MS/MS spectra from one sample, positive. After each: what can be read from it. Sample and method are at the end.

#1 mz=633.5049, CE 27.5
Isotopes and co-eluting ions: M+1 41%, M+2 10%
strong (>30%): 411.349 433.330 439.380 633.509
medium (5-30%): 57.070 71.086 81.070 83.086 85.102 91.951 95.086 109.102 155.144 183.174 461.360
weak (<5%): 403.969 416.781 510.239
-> Tentative composition C37H70NaO6+. Observed at 14.8 min.
Annotated peaks: 57.070 = C4H9+; 71.086 = C5H11+; 81.070 = C6H9+; 83.086 = C6H11+; 85.102 = C6H13+; 95.086 = C7H11+; 109.102 = C8H13+; 155.144 = C10H19O+; 183.174 = C12H23O+; 433.330 = C25H46NaO4+; 461.360 = C27H50NaO4+; 633.509 = C37H70NaO6+ (precursor)

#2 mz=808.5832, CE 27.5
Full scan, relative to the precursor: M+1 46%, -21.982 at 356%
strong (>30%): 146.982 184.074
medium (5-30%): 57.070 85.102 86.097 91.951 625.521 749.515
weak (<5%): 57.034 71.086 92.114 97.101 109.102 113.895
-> Composition C44H84NNaO8P+; not identified further. This ion alone may not settle the call. Observed at 15.3 min.
Annotated peaks: 57.070 = C4H9+; 71.086 = C5H11+; 85.102 = C6H13+; 86.097 = C5H12N+; 97.101 = C7H13+; 109.102 = C8H13+; 146.982 = C2H5NaO4P+; 749.515 = C41H75NaO8P+ (C3H9N lost)

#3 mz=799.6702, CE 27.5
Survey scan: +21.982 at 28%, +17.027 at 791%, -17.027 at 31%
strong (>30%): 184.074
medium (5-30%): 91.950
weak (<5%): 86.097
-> Fragments are those of a sphingomyelin. Mass fits SM 41:2;O2, C46H91N2O6P, as [M+H]+. Sum composition; the individual chains are not resolved. Observed at 15.0 min.
Annotated peaks: 184.074 = C5H15NO4P+

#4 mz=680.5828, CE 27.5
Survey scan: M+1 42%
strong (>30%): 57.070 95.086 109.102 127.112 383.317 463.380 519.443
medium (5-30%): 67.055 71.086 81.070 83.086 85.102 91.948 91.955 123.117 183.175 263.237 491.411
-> Level 3: TG 38:2 | C41H74O6 | [M+NH4]+. Only the total of carbons and double bonds is known. Observed at 15.3 min.
Annotated peaks: 57.070 = C4H9+; 67.055 = C5H7+; 71.086 = C5H11+; 81.070 = C6H9+; 83.086 = C6H11+; 85.102 = C6H13+; 95.086 = C7H11+; 109.102 = C8H13+; 123.117 = C9H15+; 127.112 = C8H15O+; 183.175 = C12H23O+; 263.237 = C18H31O+; 383.317 = C23H43O4+; 463.380 = C29H51O4+; 491.411 = C31H55O4+; 519.443 = C33H59O4+

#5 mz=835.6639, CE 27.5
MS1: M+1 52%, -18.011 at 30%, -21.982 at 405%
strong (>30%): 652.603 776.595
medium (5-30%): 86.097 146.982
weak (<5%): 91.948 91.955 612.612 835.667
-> Lipid SM 42:2;O2 (C47H93N2O6P, [M+Na]+); chains and positions are not fixed. Observed at 15.0 min.
Annotated peaks: 86.097 = C5H12N+; 146.982 = C2H5NaO4P+; 776.595 = C44H84NNaO6P+ (C3H9N lost); 835.667 = C47H93N2NaO6P+ (precursor)

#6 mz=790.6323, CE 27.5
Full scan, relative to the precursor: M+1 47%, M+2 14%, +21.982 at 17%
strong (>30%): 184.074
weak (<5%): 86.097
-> Composition C44H89NO8P+; not identified further. Likely class: Glycerophospholipids. Observed at 15.0 min.
Annotated peaks: 184.074 = C5H15NO4P+

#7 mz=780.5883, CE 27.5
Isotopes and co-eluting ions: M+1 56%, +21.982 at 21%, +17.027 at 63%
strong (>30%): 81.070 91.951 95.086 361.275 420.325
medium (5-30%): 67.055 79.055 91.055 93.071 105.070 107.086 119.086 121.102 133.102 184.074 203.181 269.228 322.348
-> Composition C45H83NO7P+; not identified further. Likely class: Glycerophospholipids. Observed at 14.7 min.
Annotated peaks: 67.055 = C5H7+; 79.055 = C6H7+; 81.070 = C6H9+; 91.055 = C7H7+; 93.071 = C7H9+; 95.086 = C7H11+; 105.070 = C8H9+; 107.086 = C8H11+; 119.086 = C9H11+; 121.102 = C9H13+; 133.102 = C10H13+; 184.074 = C5H15NO4P+; 203.181 = C15H23+; 269.228 = C20H29+; 322.348 = C22H44N+; 361.275 = C23H37O3+

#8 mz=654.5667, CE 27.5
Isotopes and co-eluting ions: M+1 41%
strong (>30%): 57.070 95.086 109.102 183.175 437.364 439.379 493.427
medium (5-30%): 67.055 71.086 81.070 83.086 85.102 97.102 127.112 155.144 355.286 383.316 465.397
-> Lipid: TG 36:1 (C39H72O6, [M+NH4]+). Sum composition; the individual chains are not resolved. Observed at 15.1 min.
Annotated peaks: 57.070 = C4H9+; 67.055 = C5H7+; 71.086 = C5H11+; 81.070 = C6H9+; 83.086 = C6H11+; 85.102 = C6H13+; 95.086 = C7H11+; 97.102 = C7H13+; 109.102 = C8H13+; 127.112 = C8H15O+; 155.144 = C10H19O+; 183.175 = C12H23O+; 355.286 = C21H39O4+; 383.316 = C23H43O4+; 437.364 = C27H49O4+; 439.379 = C27H51O4+; 465.397 = C29H53O4+; 493.427 = C31H57O4+

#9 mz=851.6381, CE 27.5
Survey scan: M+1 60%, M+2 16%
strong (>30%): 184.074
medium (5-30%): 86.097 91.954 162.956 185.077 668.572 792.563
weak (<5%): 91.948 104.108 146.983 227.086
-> Lipid SM 42:2;O2 (C47H93N2O6P, [M+K]+); chains and positions are not fixed. This ion alone may not settle the call. Observed at 15.0 min.
Annotated peaks: 86.097 = C5H12N+; 162.956 = C2H5KO4P+; 792.563 = C44H84KNO6P+ (C3H9N lost)

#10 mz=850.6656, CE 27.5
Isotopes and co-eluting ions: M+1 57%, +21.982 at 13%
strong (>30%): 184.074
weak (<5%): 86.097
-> Level 3: PC O-42:5 | C50H92NO7P | [M+H]+. Only the total of carbons and double bonds is known. Observed at 15.0 min.
Annotated peaks: 86.097 = C5H12N+; 184.074 = C5H15NO4P+

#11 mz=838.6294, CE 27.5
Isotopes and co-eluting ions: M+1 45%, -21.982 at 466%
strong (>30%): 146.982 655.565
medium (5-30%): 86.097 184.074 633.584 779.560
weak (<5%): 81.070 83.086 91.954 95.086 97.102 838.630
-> Lipid PC 38:1 (C46H90NO8P, [M+Na]+); chains and positions are not fixed. This ion alone may not settle the call. Observed at 15.2 min.
Annotated peaks: 86.097 = C5H12N+; 146.982 = C2H5NaO4P+; 779.560 = C43H81NaO8P+ (C3H9N lost); 838.630 = C46H90NNaO8P+ (precursor)

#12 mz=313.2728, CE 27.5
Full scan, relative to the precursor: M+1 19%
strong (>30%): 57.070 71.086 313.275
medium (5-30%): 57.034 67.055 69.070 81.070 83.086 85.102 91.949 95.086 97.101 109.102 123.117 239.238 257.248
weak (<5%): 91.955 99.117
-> Formula only (level 4): ion C19H37O3+; adduct uncertain. Observed at 14.7 min.
Annotated peaks: 57.034 = C3H5O+; 57.070 = C4H9+; 67.055 = C5H7+; 69.070 = C5H9+; 71.086 = C5H11+; 81.070 = C6H9+; 83.086 = C6H11+; 85.102 = C6H13+; 95.086 = C7H11+; 97.101 = C7H13+; 99.117 = C7H15+; 109.102 = C8H13+; 123.117 = C9H15+; 239.238 = C16H31O+ (C3H6O2 lost); 257.248 = C16H33O2+ (C3H4O lost); 313.275 = C19H37O3+ (precursor)

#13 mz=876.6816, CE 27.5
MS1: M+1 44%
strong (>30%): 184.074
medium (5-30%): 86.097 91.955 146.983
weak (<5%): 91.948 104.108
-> Lipid PC O-44:6 (C52H94NO7P, [M+H]+); chains and positions are not fixed. Observed at 14.8 min.
Annotated peaks: 86.097 = C5H12N+; 184.074 = C5H15NO4P+

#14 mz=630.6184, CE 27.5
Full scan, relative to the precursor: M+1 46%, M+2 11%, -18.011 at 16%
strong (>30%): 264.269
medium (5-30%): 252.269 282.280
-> ceramide; Cer 18:1;O2/24:1; C42H81NO3; [M+H-H2O]+. Double-bond positions are not determined. Observed at 15.3 min.
Annotated peaks: 252.269 = C17H34N+; 264.269 = C18H34N+; 282.280 = C18H36NO+

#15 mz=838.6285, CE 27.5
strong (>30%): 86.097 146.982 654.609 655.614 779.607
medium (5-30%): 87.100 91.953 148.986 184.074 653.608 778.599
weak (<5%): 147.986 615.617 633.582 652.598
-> Lipid PC 38:1 (C46H90NO8P, [M+Na]+); chains and positions are not fixed. This ion alone may not settle the call. Observed at 14.9 min.
Annotated peaks: 86.097 = C5H12N+; 146.982 = C2H5NaO4P+; 653.608 = C41H81O5+; 655.614 = C41H84O3P+

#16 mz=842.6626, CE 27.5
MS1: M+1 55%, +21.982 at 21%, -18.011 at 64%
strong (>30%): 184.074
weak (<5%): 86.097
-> Likely formula C48H92NO8P ([M+H]+, ion C48H93NO8P+). Likely class: Glycerophospholipids. Observed at 15.1 min.
Annotated peaks: 184.074 = C5H15NO4P+

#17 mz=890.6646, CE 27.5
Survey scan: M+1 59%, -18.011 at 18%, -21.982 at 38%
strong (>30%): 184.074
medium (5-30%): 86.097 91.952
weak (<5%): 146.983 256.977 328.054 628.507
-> Lipid PC 44:6 (C52H92NO8P, [M+H]+); chains and positions are not fixed. Observed at 15.1 min.
Annotated peaks: 86.097 = C5H12N+; 184.074 = C5H15NO4P+

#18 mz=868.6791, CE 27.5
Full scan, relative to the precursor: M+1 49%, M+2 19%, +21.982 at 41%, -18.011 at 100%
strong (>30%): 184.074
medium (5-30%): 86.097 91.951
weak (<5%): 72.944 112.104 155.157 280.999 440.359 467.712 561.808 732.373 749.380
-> [M+H]+ of PC 42:3, C50H94NO8P (rule-based lipid annotation). Observed at 15.3 min.
Annotated peaks: 86.097 = C5H12N+; 184.074 = C5H15NO4P+

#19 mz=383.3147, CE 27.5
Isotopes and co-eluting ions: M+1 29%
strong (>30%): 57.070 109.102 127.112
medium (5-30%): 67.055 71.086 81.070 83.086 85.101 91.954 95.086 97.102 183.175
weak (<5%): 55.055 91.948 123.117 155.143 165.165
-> Tentative composition C23H43O4+. Observed at 15.0 min.
Annotated peaks: 57.070 = C4H9+; 67.055 = C5H7+; 71.086 = C5H11+; 81.070 = C6H9+; 83.086 = C6H11+; 85.101 = C6H13+; 95.086 = C7H11+; 97.102 = C7H13+; 109.102 = C8H13+; 123.117 = C9H15+; 127.112 = C8H15O+; 183.175 = C12H23O+

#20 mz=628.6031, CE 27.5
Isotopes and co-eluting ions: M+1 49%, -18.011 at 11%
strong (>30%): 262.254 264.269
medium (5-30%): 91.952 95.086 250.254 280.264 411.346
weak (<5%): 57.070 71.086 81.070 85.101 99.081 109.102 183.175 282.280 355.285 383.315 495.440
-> ceramide; Cer 42:3;O2; C42H79NO3; [M+H-H2O]+. Observed at 15.3 min.
Annotated peaks: 57.070 = C4H9+; 71.086 = C5H11+; 95.086 = C7H11+; 109.102 = C8H13+; 250.254 = C17H32N+; 262.254 = C18H32N+; 264.269 = C18H34N+; 280.264 = C18H34NO+; 282.280 = C18H36NO+

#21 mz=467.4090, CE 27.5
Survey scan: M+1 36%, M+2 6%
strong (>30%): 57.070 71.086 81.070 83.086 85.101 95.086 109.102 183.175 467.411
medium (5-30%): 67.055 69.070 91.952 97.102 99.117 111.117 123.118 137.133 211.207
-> Tentative composition C29H55O4+. Observed at 15.0 min.
Annotated peaks: 57.070 = C4H9+; 67.055 = C5H7+; 69.070 = C5H9+; 71.086 = C5H11+; 81.070 = C6H9+; 83.086 = C6H11+; 85.101 = C6H13+; 95.086 = C7H11+; 97.102 = C7H13+; 99.117 = C7H15+; 109.102 = C8H13+; 111.117 = C8H15+; 123.118 = C9H15+; 137.133 = C10H17+; 183.175 = C12H23O+; 211.207 = C14H27O+; 467.411 = C29H55O4+ (precursor)

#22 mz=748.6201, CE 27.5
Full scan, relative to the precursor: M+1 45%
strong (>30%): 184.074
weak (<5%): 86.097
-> Lipid PC O-34:0 (C42H86NO7P, [M+H]+); chains and positions are not fixed. Observed at 14.8 min.
Annotated peaks: 184.074 = C5H15NO4P+

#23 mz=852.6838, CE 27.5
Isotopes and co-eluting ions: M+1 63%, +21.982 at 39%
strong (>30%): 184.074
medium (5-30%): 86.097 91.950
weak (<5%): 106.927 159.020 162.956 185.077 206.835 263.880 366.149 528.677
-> Level 3: PC O-42:4 | C50H94NO7P | [M+H]+. Sum composition; the individual chains are not resolved. Observed at 15.2 min.
Annotated peaks: 86.097 = C5H12N+; 184.074 = C5H15NO4P+

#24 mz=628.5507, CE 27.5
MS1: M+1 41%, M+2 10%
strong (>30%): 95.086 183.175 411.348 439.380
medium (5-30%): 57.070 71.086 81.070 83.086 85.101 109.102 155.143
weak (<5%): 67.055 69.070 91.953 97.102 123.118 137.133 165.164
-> Lipid: TG 34:0 (C37H70O6, [M+NH4]+). Only the total of carbons and double bonds is known. Observed at 14.8 min.
Annotated peaks: 57.070 = C4H9+; 67.055 = C5H7+; 71.086 = C5H11+; 81.070 = C6H9+; 83.086 = C6H11+; 85.101 = C6H13+; 95.086 = C7H11+; 97.102 = C7H13+; 109.102 = C8H13+; 123.118 = C9H15+; 137.133 = C10H17+; 155.143 = C10H19O+; 183.175 = C12H23O+; 411.348 = C25H47O4+; 439.380 = C27H51O4+

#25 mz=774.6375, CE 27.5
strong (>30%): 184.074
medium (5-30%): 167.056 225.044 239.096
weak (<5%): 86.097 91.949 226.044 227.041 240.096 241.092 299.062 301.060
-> Lipid PC O-36:1 (C44H88NO7P, [M+H]+); chains and positions are not fixed. Observed at 15.1 min.
Annotated peaks: 184.074 = C5H15NO4P+

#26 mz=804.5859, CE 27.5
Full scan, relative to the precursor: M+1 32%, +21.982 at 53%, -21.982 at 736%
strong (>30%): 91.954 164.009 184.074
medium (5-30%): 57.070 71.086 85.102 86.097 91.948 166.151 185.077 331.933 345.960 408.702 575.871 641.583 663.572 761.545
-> Precursor ion composition C47H83NO7P+; no structure assigned. Observed at 15.3 min.
Annotated peaks: 57.070 = C4H9+; 71.086 = C5H11+; 85.102 = C6H13+; 86.097 = C5H12N+; 184.074 = C5H15NO4P+; 761.545 = C45H78O7P+ (C2H5N lost)

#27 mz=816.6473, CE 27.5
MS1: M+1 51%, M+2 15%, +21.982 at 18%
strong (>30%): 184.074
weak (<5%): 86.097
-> PC 38:1, C46H90NO8P, [M+H]+; phosphatidylcholine by its class-specific fragments. Observed at 15.1 min.
Annotated peaks: 184.074 = C5H15NO4P+

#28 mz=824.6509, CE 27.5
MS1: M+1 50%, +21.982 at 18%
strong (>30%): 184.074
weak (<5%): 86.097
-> Lipid PC O-40:4 (C48H90NO7P, [M+H]+); chains and positions are not fixed. Observed at 15.0 min.
Annotated peaks: 184.074 = C5H15NO4P+

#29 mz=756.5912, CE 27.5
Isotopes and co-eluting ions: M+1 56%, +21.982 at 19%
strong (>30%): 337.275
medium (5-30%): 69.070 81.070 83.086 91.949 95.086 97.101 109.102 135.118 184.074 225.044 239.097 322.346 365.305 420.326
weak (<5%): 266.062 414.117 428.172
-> Composition C43H83NO7P+; not identified further. Likely class: Glycerophospholipids. Observed at 15.1 min.
Annotated peaks: 69.070 = C5H9+; 81.070 = C6H9+; 83.086 = C6H11+; 95.086 = C7H11+; 97.101 = C7H13+; 109.102 = C8H13+; 135.118 = C10H15+; 184.074 = C5H15NO4P+; 322.346 = C22H44N+; 337.275 = C21H37O3+; 365.305 = C23H41O3+; 420.326 = C22H47NO4P+

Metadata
Sample origin: Mus musculus
Acquired on: Thermo Q Exactive Orbitrap
Study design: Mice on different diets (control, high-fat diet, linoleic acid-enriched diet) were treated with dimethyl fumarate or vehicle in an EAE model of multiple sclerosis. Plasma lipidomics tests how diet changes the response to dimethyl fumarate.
Treatment: dimethyl fumarate
Medium: linoleic acid-enriched diet
Material: blood plasma
This injection: diet: LA; chromatography: Reversed phase; Thermo Acclaim C30 (150 x 2.1mm,3um)
Title: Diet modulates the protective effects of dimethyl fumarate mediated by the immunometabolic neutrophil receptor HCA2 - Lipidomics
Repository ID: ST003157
